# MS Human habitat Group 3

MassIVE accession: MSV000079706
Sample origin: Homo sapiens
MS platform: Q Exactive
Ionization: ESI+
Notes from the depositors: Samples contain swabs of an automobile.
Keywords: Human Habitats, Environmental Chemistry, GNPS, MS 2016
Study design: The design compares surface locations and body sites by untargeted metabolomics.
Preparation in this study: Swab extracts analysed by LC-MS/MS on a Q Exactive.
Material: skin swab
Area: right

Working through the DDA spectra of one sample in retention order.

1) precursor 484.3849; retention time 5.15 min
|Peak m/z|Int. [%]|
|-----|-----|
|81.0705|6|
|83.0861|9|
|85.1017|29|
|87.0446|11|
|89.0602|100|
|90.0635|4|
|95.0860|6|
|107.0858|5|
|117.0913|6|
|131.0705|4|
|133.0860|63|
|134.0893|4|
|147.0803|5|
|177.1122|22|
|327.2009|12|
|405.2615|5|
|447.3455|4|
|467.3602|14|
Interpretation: C24H54NO8+; most likely C24H50O8 as [M+NH4]+. No structure assigned. Estimated probability 0.99.
Peak assignments: 81.0705 C6H9+; 83.0861 C6H11+; 85.1017 C6H13+; 87.0446 C4H7O2+; 89.0602 C4H9O2+; 95.0860 C7H11+; 107.0858 C8H11+; 117.0913 C6H13O2+; 131.0705 C6H11O3+; 147.0803 C10H11O+; 177.1122 C8H17O4+; 327.2009 C14H31O8+ loss of C10H23N; 467.3602 C24H51O8+ loss of NH3
Ranked candidates for C24H50O8 [M+NH4]+: CCCCCCCCCCOCCOCCOCCOCCOCCOCCOCCO (0.50); not listed (0.50)

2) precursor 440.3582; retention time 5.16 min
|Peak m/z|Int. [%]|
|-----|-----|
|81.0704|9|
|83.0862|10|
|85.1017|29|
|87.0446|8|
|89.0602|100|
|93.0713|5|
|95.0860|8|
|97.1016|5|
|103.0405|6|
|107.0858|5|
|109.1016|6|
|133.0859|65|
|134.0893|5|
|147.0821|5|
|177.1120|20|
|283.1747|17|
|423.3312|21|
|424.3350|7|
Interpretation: C22H50NO7+; most likely C22H46O7 as [M+NH4]+. No structure assigned. Likely class: Organooxygen compounds. Estimated probability 0.98.
Peak assignments: 81.0704 C6H9+; 83.0862 C6H11+; 85.1017 C6H13+; 87.0446 C4H7O2+; 89.0602 C4H9O2+; 95.0860 C7H11+; 97.1016 C7H13+; 107.0858 C8H11+; 109.1016 C8H13+; 177.1120 C8H17O4+; 283.1747 C12H27O7+ loss of C10H23N; 423.3312 C22H47O7+ loss of NH3
Ranked candidates for C22H46O7 [M+NH4]+: CCCCCCCCCCOCCOCCOCCOCCOCCOCCO (0.44); CC(C)CCCCCCCOCCOCCOCCOCCOCCOCCO (0.05); not listed (0.51)

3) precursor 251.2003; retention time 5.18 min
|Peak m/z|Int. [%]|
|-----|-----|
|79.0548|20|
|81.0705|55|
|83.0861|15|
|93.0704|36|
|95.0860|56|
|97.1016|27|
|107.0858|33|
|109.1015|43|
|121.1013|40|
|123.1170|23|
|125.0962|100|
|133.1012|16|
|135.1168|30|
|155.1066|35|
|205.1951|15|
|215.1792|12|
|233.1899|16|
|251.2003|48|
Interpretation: Ion formula C16H27O2+; adduct and structure open. Estimated probability 1.00.
Peak assignments: 79.0548 C6H7+ loss of C10H20O2; 81.0705 C6H9+ loss of C10H18O2; 83.0861 C6H11+ loss of C10H16O2; 93.0704 C7H9+ loss of C9H18O2; 95.0860 C7H11+ loss of C9H16O2; 97.1016 C7H13+ loss of C9H14O2; 107.0858 C8H11+ loss of C8H16O2; 109.1015 C8H13+ loss of C8H14O2; 121.1013 C9H13+ loss of C7H14O2; 123.1170 C9H15+ loss of C7H12O2; 125.0962 C8H13O+ loss of C8H14O; 135.1168 C10H15+ loss of C6H12O2; 155.1066 C9H15O2+ loss of C7H12; 205.1951 C15H25+ loss of CH2O2; 215.1792 C16H23+ loss of 2 H2O; 233.1899 C16H25O+ loss of H2O; 251.2003 C16H27O2+ precursor

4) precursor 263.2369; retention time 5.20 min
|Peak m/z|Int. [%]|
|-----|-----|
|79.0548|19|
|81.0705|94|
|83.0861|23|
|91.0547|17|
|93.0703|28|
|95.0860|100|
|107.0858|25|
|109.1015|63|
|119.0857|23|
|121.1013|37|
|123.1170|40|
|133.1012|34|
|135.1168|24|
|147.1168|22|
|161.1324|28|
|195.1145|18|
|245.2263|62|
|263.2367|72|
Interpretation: Ion formula C18H31O+; adduct and structure open. Likely class: Fatty Acyls. Estimated probability 1.00.
Peak assignments: 79.0548 C6H7+ loss of C12H24O; 81.0705 C6H9+ loss of C12H22O; 83.0861 C6H11+ loss of C12H20O; 91.0547 C7H7+ loss of C11H24O; 93.0703 C7H9+ loss of C11H22O; 95.0860 C7H11+ loss of C11H20O; 107.0858 C8H11+ loss of C10H20O; 109.1015 C8H13+ loss of C10H18O; 119.0857 C9H11+ loss of C9H20O; 121.1013 C9H13+ loss of C9H18O; 123.1170 C9H15+ loss of C9H16O; 135.1168 C10H15+ loss of C8H16O; 147.1168 C11H15+ loss of C7H16O; 161.1324 C12H17+ loss of C6H14O; 245.2263 C18H29+ loss of H2O; 263.2367 C18H31O+ precursor

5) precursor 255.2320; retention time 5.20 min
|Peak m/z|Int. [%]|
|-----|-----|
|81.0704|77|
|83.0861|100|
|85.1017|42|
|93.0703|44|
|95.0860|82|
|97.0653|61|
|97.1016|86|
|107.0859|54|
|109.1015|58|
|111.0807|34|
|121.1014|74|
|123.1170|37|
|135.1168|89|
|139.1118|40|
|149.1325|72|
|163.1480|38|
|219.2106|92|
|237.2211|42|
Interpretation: Ion formula C16H31O2+; adduct and structure open. Estimated probability 1.00.
Peak assignments: 81.0704 C6H9+ loss of C10H22O2; 83.0861 C6H11+ loss of C10H20O2; 85.1017 C6H13+ loss of C10H18O2; 93.0703 C7H9+ loss of C9H22O2; 95.0860 C7H11+ loss of C9H20O2; 97.0653 C6H9O+ loss of C10H22O; 97.1016 C7H13+ loss of C9H18O2; 107.0859 C8H11+ loss of C8H20O2; 109.1015 C8H13+ loss of C8H18O2; 111.0807 C7H11O+ loss of C9H20O; 121.1014 C9H13+ loss of C7H18O2; 123.1170 C9H15+ loss of C7H16O2; 135.1168 C10H15+ loss of C6H16O2; 139.1118 C9H15O+ loss of C7H16O; 219.2106 C16H27+ loss of 2 H2O; 237.2211 C16H29O+ loss of H2O

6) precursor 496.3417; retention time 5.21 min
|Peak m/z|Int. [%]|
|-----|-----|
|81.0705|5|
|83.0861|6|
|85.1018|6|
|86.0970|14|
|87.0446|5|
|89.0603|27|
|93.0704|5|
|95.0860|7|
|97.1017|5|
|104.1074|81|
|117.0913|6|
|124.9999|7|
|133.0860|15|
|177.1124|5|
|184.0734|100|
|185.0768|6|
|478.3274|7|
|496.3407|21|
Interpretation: Fragments are those of a lysophosphatidylcholine. Mass fits LPC 16:0, C24H50NO7P, as [M+H]+. The spectrum gives chain length, not branching or attachment site.
Peak assignments: 81.0705 C6H9+; 83.0861 C6H11+; 85.1018 C6H13+; 86.0970 C5H12N+; 87.0446 C4H7O2+; 93.0704 C7H9+; 95.0860 C7H11+; 97.1017 C7H13+; 104.1074 C5H14NO+; 117.0913 C6H13O2+; 124.9999 C2H6O4P+; 184.0734 C5H15NO4P+; 478.3274 C24H49NO6P+ loss of H2O; 496.3407 C24H51NO7P+ precursor

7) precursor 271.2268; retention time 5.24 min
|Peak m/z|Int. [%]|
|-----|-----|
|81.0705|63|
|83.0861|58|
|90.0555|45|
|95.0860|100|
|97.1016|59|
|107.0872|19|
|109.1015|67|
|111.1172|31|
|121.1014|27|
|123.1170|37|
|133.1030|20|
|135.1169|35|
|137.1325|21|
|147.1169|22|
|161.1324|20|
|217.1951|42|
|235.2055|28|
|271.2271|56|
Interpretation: C16H31O3+; most likely C16H30O3 as [M+H]+. No structure assigned. Estimated probability 0.92.
Peak assignments: 81.0705 C6H9+ loss of C10H22O3; 83.0861 C6H11+ loss of C10H20O3; 95.0860 C7H11+ loss of C9H20O3; 97.1016 C7H13+ loss of C9H18O3; 109.1015 C8H13+ loss of C8H18O3; 111.1172 C8H15+ loss of C8H16O3; 121.1014 C9H13+ loss of C7H18O3; 123.1170 C9H15+ loss of C7H16O3; 135.1169 C10H15+ loss of C6H16O3; 137.1325 C10H17+ loss of C6H14O3; 147.1169 C11H15+ loss of C5H16O3; 217.1951 C16H25+ loss of 3 H2O; 235.2055 C16H27O+ loss of 2 H2O; 271.2271 C16H31O3+ precursor

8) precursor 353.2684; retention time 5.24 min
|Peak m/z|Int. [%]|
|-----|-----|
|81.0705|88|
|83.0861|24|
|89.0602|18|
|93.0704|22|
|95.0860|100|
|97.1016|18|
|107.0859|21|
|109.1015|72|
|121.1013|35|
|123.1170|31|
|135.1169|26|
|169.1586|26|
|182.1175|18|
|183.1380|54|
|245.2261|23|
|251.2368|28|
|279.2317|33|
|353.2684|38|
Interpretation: Ion formula C21H37O4+; adduct and structure open. Estimated probability 1.00.
Peak assignments: 81.0705 C6H9+; 83.0861 C6H11+; 93.0704 C7H9+; 95.0860 C7H11+; 97.1016 C7H13+; 107.0859 C8H11+; 109.1015 C8H13+; 121.1013 C9H13+; 123.1170 C9H15+; 135.1169 C10H15+; 169.1586 C11H21O+ loss of C10H16O3; 183.1380 C11H19O2+ loss of C10H18O2; 245.2261 C18H29+ loss of C3H8O4; 251.2368 C17H31O+ loss of C4H6O3; 279.2317 C18H31O2+ loss of C3H6O2; 353.2684 C21H37O4+ precursor

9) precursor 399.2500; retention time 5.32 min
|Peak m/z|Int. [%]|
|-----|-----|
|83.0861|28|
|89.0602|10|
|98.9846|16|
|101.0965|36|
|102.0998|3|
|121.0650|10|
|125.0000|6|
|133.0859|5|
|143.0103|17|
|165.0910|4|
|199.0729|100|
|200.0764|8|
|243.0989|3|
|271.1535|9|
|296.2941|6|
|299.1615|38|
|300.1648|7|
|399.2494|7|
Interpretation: [M+H]+ of C18H39O7P. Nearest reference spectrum Tri(butoxyethyl)phosphate, CCCCOCCOP(=O)(OCCOCCCC)OCCOCCCC; the fit is partial, so an isomer is as likely.
Peak assignments: 83.0861 C6H11+; 98.9846 H4O4P+; 101.0965 C6H13O+; 125.0000 C2H6O4P+; 143.0103 C2H8O5P+; 199.0729 C6H16O5P+; 243.0989 C8H20O6P+ loss of C10H20O; 299.1615 C12H28O6P+ loss of C6H12O; 399.2494 C18H40O7P+ precursor

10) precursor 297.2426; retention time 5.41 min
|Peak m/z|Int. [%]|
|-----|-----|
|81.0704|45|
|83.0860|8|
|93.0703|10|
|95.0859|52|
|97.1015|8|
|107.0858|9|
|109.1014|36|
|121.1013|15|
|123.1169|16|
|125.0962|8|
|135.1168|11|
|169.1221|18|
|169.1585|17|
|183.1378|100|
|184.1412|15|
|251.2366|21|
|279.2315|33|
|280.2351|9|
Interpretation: Ion formula C18H33O3+; adduct and structure open. Estimated probability 1.00.
Peak assignments: 81.0704 C6H9+; 83.0860 C6H11+; 93.0703 C7H9+; 95.0859 C7H11+; 97.1015 C7H13+; 107.0858 C8H11+ loss of C10H22O3; 109.1014 C8H13+ loss of C10H20O3; 121.1013 C9H13+ loss of C9H20O3; 123.1169 C9H15+ loss of C9H18O3; 125.0962 C8H13O+ loss of C10H20O2; 135.1168 C10H15+ loss of C8H18O3; 169.1221 C10H17O2+ loss of C8H16O; 169.1585 C11H21O+ loss of C7H12O2; 183.1378 C11H19O2+ loss of C7H14O; 251.2366 C17H31O+ loss of CH2O2; 279.2315 C18H31O2+ loss of H2O

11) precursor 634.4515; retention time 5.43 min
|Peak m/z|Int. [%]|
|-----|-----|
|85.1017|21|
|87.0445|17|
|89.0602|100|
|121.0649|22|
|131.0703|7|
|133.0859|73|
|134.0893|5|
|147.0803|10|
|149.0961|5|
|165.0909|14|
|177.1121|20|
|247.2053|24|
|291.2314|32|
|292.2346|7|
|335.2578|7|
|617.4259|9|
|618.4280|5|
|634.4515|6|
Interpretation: [M+NH4]+ of Nonoxynol-9 (C33H60O10); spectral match. CCCCCCCCCc1ccc(OCCOCCOCCOCCOCCOCCOCCOCCOCCO)cc1.
Peak assignments: 85.1017 C6H13+ (piece *CCCCCC); 87.0445 C4H7O2+; 89.0602 C4H9O2+ (piece *CCOCCO); 121.0649 C8H9O+; 131.0703 C6H11O3+; 147.0803 C10H11O+; 149.0961 C10H13O+; 165.0909 C10H13O2+; 177.1121 C8H17O4+ (piece *CCOCCOCCOCCO); 247.2053 C17H27O+ (piece *CCOc1ccc(CCCCCCCCC)cc1); 291.2314 C19H31O2+ (piece *CCOCCOc1ccc(CCCCCCCCC)cc1); 335.2578 C21H35O3+ (piece *CCOCCOCCOc1ccc(CCCCCCCCC)cc1); 617.4259 C33H61O10+ loss of NH3; 634.4515 C33H64NO10+ precursor

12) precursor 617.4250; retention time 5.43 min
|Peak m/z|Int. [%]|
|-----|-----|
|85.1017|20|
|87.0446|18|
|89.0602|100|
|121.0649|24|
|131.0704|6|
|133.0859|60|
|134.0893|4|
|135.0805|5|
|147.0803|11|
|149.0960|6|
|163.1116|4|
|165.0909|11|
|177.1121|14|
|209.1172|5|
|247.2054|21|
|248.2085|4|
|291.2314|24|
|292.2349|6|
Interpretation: Nonoxynol-9, CCCCCCCCCc1ccc(OCCOCCOCCOCCOCCOCCOCCOCCOCCO)cc1 or a close isomer (C33H60O10, [M+H]+). Estimated probability 0.91.
Peak assignments: 85.1017 C6H13+; 87.0446 C4H7O2+; 89.0602 C4H9O2+; 121.0649 C8H9O+; 131.0704 C6H11O3+; 135.0805 C9H11O+; 147.0803 C10H11O+; 149.0960 C10H13O+; 163.1116 C11H15O+; 165.0909 C10H13O2+; 177.1121 C8H17O4+; 209.1172 C12H17O3+; 247.2054 C17H27O+; 291.2314 C19H31O2+
Ranked candidates for C33H60O10 [M+H]+: Nonoxynol-9, CCCCCCCCCc1ccc(OCCOCCOCCOCCOCCOCCOCCOCCOCCO)cc1 (0.38); CCC(C)CC(C)(CC)c1ccc(OCCOCCOCCOCCOCCOCCOCCOCCOCCO)cc1 (0.13); CCC(C)CCC(CC)c1ccc(OCCOCCOCCOCCOCCOCCOCCOCCOCCO)cc1 (0.09); CCCCCCC(C)(C)c1ccc(OCCOCCOCCOCCOCCOCCOCCOCCOCCO)cc1 (0.06); not listed (0.34)

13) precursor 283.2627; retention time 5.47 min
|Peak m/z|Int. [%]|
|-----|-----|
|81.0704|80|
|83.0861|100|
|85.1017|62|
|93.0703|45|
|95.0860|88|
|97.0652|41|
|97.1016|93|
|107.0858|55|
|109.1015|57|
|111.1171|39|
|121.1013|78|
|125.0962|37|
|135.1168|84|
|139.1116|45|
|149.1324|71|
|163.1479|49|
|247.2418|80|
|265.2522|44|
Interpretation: Ion formula C18H35O2+; adduct and structure open. Estimated probability 1.00.
Peak assignments: 81.0704 C6H9+; 83.0861 C6H11+; 85.1017 C6H13+ loss of C12H22O2; 93.0703 C7H9+ loss of C11H26O2; 95.0860 C7H11+ loss of C11H24O2; 97.0652 C6H9O+ loss of C12H26O; 97.1016 C7H13+ loss of C11H22O2; 107.0858 C8H11+ loss of C10H24O2; 109.1015 C8H13+ loss of C10H22O2; 111.1171 C8H15+ loss of C10H20O2; 121.1013 C9H13+ loss of C9H22O2; 125.0962 C8H13O+ loss of C10H22O; 135.1168 C10H15+ loss of C8H20O2; 139.1116 C9H15O+ loss of C9H20O; 149.1324 C11H17+ loss of C7H18O2; 247.2418 C18H31+ loss of 2 H2O; 265.2522 C18H33O+ loss of H2O

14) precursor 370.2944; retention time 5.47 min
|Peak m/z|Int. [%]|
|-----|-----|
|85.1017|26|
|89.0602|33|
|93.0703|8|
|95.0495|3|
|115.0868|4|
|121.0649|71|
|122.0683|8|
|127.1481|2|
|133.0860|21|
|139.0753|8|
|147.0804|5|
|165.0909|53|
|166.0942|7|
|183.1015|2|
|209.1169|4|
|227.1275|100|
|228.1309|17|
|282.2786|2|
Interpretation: C21H40NO4+; most likely C21H36O4 as [M+NH4]+. No structure assigned. Likely class: Phenol ethers. Estimated probability 0.98.
Peak assignments: 85.1017 C6H13+; 93.0703 C7H9+; 121.0649 C8H9O+; 139.0753 C8H11O2+; 147.0804 C10H11O+; 165.0909 C10H13O2+; 227.1275 C12H19O4+ loss of C9H21N
Ranked candidates for C21H36O4 [M+NH4]+: CCCCCCC(C)(C)c1ccc(OCCOCCOCCO)cc1 (0.29); not listed (0.71)

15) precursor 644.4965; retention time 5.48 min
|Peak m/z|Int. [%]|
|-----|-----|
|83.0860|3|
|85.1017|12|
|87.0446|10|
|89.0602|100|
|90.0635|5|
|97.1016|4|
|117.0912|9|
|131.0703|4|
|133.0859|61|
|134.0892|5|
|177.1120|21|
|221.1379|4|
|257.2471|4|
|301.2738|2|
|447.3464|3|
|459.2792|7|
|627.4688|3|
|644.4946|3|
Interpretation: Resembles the [M+NH4]+ spectrum of Polidocanol (CCCCCCCCCCCCOCCOCCOCCOCCOCCOCCOCCOCCOCCO, m/z 600.4681); the precursor differs by +C2H4O. (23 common, 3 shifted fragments) That gives C32H66O11 ([M+NH4]+). The link is tentative.
Peak assignments: 83.0860 C6H11+; 85.1017 C6H13+; 87.0446 C4H7O2+; 89.0602 C4H9O2+; 97.1016 C7H13+; 117.0912 C6H13O2+; 131.0703 C6H11O3+; 177.1120 C8H17O4+; 221.1379 C10H21O5+; 257.2471 C16H33O2+; 301.2738 C18H37O3+; 459.2792 C20H43O11+ loss of C12H27N; 627.4688 C32H67O11+ loss of NH3; 644.4946 C32H70NO11+ precursor

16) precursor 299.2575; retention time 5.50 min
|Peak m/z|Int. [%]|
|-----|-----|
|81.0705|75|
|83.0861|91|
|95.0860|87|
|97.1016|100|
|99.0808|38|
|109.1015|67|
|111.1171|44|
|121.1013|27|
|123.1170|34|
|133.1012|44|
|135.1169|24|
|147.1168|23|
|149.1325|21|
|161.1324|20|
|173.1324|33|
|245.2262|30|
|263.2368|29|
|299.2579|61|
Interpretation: Ion formula C18H35O3+; adduct and structure open. Estimated probability 1.00.
Peak assignments: 81.0705 C6H9+; 83.0861 C6H11+; 95.0860 C7H11+; 97.1016 C7H13+; 99.0808 C6H11O+; 109.1015 C8H13+ loss of C10H22O3; 111.1171 C8H15+ loss of C10H20O3; 121.1013 C9H13+ loss of C9H22O3; 123.1170 C9H15+ loss of C9H20O3; 135.1169 C10H15+ loss of C8H20O3; 147.1168 C11H15+ loss of C7H20O3; 149.1325 C11H17+ loss of C7H18O3; 161.1324 C12H17+ loss of C6H18O3; 245.2262 C18H29+ loss of 3 H2O; 263.2368 C18H31O+ loss of 2 H2O; 299.2579 C18H35O3+ precursor

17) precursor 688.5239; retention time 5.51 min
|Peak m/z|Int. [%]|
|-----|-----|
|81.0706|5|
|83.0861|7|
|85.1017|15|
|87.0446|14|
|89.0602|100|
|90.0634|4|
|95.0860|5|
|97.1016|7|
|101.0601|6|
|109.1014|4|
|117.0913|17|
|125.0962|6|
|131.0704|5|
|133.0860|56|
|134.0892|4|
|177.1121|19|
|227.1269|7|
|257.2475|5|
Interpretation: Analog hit: Polidocanol | CCCCCCCCCCCCOCCOCCOCCOCCOCCOCCOCCOCCOCCO | [M+NH4]+ | delta +88.0524 | +C4H8O2. (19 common, 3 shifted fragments) Likely C34H70O12, observed as [M+NH4]+. The formula is firmer than the structure.
Peak assignments: 83.0861 C6H11+; 85.1017 C6H13+; 87.0446 C4H7O2+; 89.0602 C4H9O2+; 97.1016 C7H13+; 117.0913 C6H13O2+; 131.0704 C6H11O3+; 177.1121 C8H17O4+; 257.2475 C16H33O2+

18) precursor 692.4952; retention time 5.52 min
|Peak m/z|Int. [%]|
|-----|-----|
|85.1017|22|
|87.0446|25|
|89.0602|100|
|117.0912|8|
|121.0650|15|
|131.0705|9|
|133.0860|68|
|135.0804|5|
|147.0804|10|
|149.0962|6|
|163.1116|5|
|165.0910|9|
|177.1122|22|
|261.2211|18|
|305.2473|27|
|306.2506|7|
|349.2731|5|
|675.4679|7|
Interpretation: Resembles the [M+NH4]+ spectrum of Nonoxynol-9 (CCCCCCCCCc1ccc(OCCOCCOCCOCCOCCOCCOCCOCCOCCO)cc1, m/z 634.4525); the precursor differs by +C3H6O. (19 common, 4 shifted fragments) Likely C36H66O11, observed as [M+NH4]+. The formula is firmer than the structure.
Peak assignments: 85.1017 C6H13+; 87.0446 C4H7O2+; 89.0602 C4H9O2+; 121.0650 C8H9O+; 131.0705 C6H11O3+; 135.0804 C9H11O+; 147.0804 C10H11O+; 149.0962 C10H13O+; 163.1116 C11H15O+; 165.0910 C10H13O2+; 177.1122 C8H17O4+; 305.2473 C20H33O2+; 349.2731 C22H37O3+; 675.4679 C36H67O11+ loss of NH3

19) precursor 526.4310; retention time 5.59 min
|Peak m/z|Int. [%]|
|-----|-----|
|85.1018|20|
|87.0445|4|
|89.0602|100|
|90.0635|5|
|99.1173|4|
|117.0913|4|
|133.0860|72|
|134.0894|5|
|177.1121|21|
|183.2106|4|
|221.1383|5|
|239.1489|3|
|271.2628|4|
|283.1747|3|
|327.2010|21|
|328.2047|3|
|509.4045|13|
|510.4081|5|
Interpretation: C27H60NO8+; most likely C27H56O8 as [M+NH4]+. No structure assigned. Estimated probability 0.96.
Peak assignments: 85.1018 C6H13+; 117.0913 C6H13O2+; 183.2106 C13H27+; 327.2010 C14H31O8+ loss of C13H29N; 509.4045 C27H57O8+ loss of NH3
Ranked candidates for C27H56O8 [M+NH4]+: CCCCCCCCCCCCCOCCOCCOCCOCCOCCOCCOCCO (0.19); CCCCCCCCCCCC(C)OCCOCCOCCOCCOCCOCCOCCO (in silico) (0.10); not listed (0.71)

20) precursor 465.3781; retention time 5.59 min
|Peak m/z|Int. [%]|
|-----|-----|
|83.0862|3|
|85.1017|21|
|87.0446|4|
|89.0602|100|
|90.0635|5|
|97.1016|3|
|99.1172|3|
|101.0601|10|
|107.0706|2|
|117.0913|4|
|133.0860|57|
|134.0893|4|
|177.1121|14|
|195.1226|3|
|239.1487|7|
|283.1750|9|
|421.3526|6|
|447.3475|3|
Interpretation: C25H53O7+; most likely C25H52O7 as [M+H]+. No structure assigned. Estimated probability 0.99.
Peak assignments: 85.1017 C6H13+; 101.0601 C5H9O2+; 117.0913 C6H13O2+; 239.1487 C10H23O6+; 283.1750 C12H27O7+ loss of C13H26; 421.3526 C23H49O6+ loss of C2H4O
Ranked candidates for C25H52O7 [M+H]+: CCCCCCCCCCCCCOCCOCCOCCOCCOCCOCCO (0.30); CC(C)CCCCCCCCCCOCCOCCOCCOCCOCCOCCO (0.05); not listed (0.65)

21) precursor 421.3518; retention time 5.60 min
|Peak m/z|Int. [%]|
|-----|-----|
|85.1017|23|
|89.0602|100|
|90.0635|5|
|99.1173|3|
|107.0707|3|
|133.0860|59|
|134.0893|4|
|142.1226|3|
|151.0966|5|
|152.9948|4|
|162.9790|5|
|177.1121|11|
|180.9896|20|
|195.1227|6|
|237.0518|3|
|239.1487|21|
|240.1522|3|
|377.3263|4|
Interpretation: C23H49O6+; most likely C23H48O6 as [M+H]+. No structure assigned. Estimated probability 0.92.
Peak assignments: 85.1017 C6H13+; 151.0966 C6H15O4+; 195.1227 C8H19O5+; 239.1487 C10H23O6+ loss of C13H26
Ranked candidates for C23H48O6 [M+H]+: 2-[2-[2-[2-(2-tridecoxyethoxy)ethoxy]ethoxy]ethoxy]ethanol, CCCCCCCCCCCCCOCCOCCOCCOCCOCCO (0.46); CC(C)CC(C)CC(C)CC(C)COCCOCCOCCOCCOCCO (0.04); CC(C)CC(C)CCCC(C)CCOCCOCCOCCOCCOCCO (0.03); not listed (0.47)

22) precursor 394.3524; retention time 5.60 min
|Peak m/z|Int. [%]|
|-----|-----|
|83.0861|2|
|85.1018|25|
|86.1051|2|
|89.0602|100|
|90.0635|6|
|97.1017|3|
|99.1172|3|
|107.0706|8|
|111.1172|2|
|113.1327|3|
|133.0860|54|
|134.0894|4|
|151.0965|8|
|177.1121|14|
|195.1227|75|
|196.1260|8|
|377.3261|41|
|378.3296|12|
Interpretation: C21H48NO5+; most likely C21H44O5 as [M+NH4]+. No structure assigned. Estimated probability 0.97.
Peak assignments: 85.1018 C6H13+; 107.0706 C4H11O3+; 151.0965 C6H15O4+; 195.1227 C8H19O5+ loss of C13H29N; 377.3261 C21H45O5+ loss of NH3
Ranked candidates for C21H44O5 [M+NH4]+: 2-[2-[2-(2-tridecoxyethoxy)ethoxy]ethoxy]ethanol, CCCCCCCCCCCCCOCCOCCOCCOCCO (0.30); 2-[2-[2-[2-(11-methyldodecoxy)ethoxy]ethoxy]ethoxy]ethanol, CC(C)CCCCCCCCCCOCCOCCOCCOCCO (0.05); not listed (0.65)

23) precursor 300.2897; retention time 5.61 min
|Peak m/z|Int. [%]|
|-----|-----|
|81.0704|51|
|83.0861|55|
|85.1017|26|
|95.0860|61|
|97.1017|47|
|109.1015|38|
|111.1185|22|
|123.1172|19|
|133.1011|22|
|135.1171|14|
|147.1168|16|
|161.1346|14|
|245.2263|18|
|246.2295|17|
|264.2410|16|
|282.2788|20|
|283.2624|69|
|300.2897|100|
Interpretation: Ion formula C18H38NO2+; adduct and structure open. Estimated probability 1.00.
Peak assignments: 81.0704 C6H9+; 83.0861 C6H11+; 85.1017 C6H13+; 95.0860 C7H11+; 97.1017 C7H13+; 109.1015 C8H13+ loss of C10H25NO2; 123.1172 C9H15+ loss of C9H23NO2; 135.1171 C10H15+ loss of C8H23NO2; 147.1168 C11H15+ loss of C7H23NO2; 282.2788 C18H36NO+ loss of H2O; 283.2624 C18H35O2+ loss of NH3; 300.2897 C18H38NO2+ precursor

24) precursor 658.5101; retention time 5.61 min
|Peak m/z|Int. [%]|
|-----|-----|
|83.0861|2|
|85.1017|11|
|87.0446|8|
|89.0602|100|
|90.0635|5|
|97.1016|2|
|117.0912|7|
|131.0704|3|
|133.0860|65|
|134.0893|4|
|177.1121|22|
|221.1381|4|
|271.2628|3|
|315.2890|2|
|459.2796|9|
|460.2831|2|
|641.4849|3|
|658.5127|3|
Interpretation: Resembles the [M+NH4]+ spectrum of Polidocanol (CCCCCCCCCCCCOCCOCCOCCOCCOCCOCCOCCOCCOCCO, m/z 600.4681); the precursor differs by +C3H6O. (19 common, 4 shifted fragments) Likely C33H68O11, observed as [M+NH4]+. The formula is firmer than the structure.
Peak assignments: 83.0861 C6H11+; 85.1017 C6H13+; 87.0446 C4H7O2+; 89.0602 C4H9O2+; 97.1016 C7H13+; 117.0912 C6H13O2+; 131.0704 C6H11O3+; 177.1121 C8H17O4+; 221.1381 C10H21O5+; 271.2628 C17H35O2+; 315.2890 C19H39O3+; 641.4849 C33H69O11+ loss of NH3; 658.5127 C33H72NO11+ precursor

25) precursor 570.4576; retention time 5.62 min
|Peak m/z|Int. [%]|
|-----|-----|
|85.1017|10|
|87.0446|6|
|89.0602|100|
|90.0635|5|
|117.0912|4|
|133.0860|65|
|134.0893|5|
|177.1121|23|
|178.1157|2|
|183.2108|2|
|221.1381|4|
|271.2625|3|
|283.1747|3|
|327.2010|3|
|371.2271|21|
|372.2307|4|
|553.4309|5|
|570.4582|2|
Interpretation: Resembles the [M+NH4]+ spectrum of Polidocanol (CCCCCCCCCCCCOCCOCCOCCOCCOCCOCCOCCOCCOCCO, m/z 600.4681); the precursor differs by -CH2O. (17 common, 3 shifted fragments) So [M+NH4]+ of C29H60O9. Treat the relationship as a lead only.
Peak assignments: 85.1017 C6H13+; 87.0446 C4H7O2+; 89.0602 C4H9O2+; 117.0912 C6H13O2+; 177.1121 C8H17O4+; 183.2108 C13H27+; 221.1381 C10H21O5+; 271.2625 C17H35O2+; 283.1747 C12H27O7+; 327.2010 C14H31O8+; 371.2271 C16H35O9+ loss of C13H29N; 553.4309 C29H61O9+ loss of NH3; 570.4582 C29H64NO9+ precursor

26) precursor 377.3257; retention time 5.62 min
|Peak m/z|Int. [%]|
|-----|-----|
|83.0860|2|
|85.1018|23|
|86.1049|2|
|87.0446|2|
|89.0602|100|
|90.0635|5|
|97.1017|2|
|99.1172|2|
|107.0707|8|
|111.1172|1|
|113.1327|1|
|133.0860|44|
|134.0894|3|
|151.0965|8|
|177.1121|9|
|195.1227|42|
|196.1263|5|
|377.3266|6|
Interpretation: C21H45O5+; most likely C21H44O5 as [M+H]+. No structure assigned. Estimated probability 1.00.
Peak assignments: 85.1018 C6H13+; 107.0707 C4H11O3+; 151.0965 C6H15O4+; 195.1227 C8H19O5+ loss of C13H26; 377.3266 C21H45O5+ precursor
Ranked candidates for C21H44O5 [M+H]+: 2-[2-[2-(2-tridecoxyethoxy)ethoxy]ethoxy]ethanol, CCCCCCCCCCCCCOCCOCCOCCOCCO (0.43); 2-[2-[2-[2-(11-methyldodecoxy)ethoxy]ethoxy]ethoxy]ethanol, CC(C)CCCCCCCCCCOCCOCCOCCOCCO (0.05); not listed (0.52)

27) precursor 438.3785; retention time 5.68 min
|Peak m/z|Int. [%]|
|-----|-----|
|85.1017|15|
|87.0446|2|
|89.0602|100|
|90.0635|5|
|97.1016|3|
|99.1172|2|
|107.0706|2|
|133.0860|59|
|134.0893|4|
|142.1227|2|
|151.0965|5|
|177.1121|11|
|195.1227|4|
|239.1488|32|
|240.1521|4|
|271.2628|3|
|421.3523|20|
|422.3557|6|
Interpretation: C23H52NO6+; most likely C23H48O6 as [M+NH4]+. No structure assigned. Likely class: Organooxygen compounds. Estimated probability 0.99.
Peak assignments: 85.1017 C6H13+; 151.0965 C6H15O4+; 239.1488 C10H23O6+ loss of C13H29N; 421.3523 C23H49O6+ loss of NH3
Ranked candidates for C23H48O6 [M+NH4]+: 2-[2-[2-[2-(2-tridecoxyethoxy)ethoxy]ethoxy]ethoxy]ethanol, CCCCCCCCCCCCCOCCOCCOCCOCCOCCO (0.30); not listed (0.70)

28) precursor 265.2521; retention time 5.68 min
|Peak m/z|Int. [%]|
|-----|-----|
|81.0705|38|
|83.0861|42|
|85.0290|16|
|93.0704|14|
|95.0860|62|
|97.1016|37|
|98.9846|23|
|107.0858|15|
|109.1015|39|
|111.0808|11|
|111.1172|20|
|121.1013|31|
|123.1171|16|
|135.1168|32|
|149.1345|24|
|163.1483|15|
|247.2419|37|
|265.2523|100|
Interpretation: Ion formula C18H33O+; adduct and structure open. Estimated probability 1.00.
Peak assignments: 81.0705 C6H9+ loss of C12H24O; 83.0861 C6H11+ loss of C12H22O; 93.0704 C7H9+ loss of C11H24O; 95.0860 C7H11+ loss of C11H22O; 97.1016 C7H13+ loss of C11H20O; 107.0858 C8H11+ loss of C10H22O; 109.1015 C8H13+ loss of C10H20O; 111.0808 C7H11O+ loss of C11H22; 111.1172 C8H15+ loss of C10H18O; 121.1013 C9H13+ loss of C9H20O; 123.1171 C9H15+ loss of C9H18O; 135.1168 C10H15+ loss of C8H18O; 163.1483 C12H19+ loss of C6H14O; 247.2419 C18H31+ loss of H2O; 265.2523 C18H33O+ precursor

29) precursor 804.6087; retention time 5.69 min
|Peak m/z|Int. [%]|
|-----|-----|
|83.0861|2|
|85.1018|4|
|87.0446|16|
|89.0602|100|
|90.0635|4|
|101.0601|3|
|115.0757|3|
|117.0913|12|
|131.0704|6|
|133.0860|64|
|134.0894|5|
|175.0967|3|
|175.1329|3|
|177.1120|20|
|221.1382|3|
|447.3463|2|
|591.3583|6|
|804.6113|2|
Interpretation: C40H86NO14+; most likely C40H82O14 as [M+NH4]+. No structure assigned. Estimated probability 0.91.
Peak assignments: 85.1018 C6H13+; 87.0446 C4H7O2+; 89.0602 C4H9O2+; 117.0913 C6H13O2+; 131.0704 C6H11O3+; 177.1120 C8H17O4+; 591.3583 C26H55O14+; 804.6113 C40H86NO14+ precursor
Ranked candidates for C40H82O14 [M+NH4]+: CCCCCCCCCCCCCCOCCOCCOCCOCCOCCOCCOCCOCCOCCOCCOCCOCCOCCO (0.49); not listed (0.51)
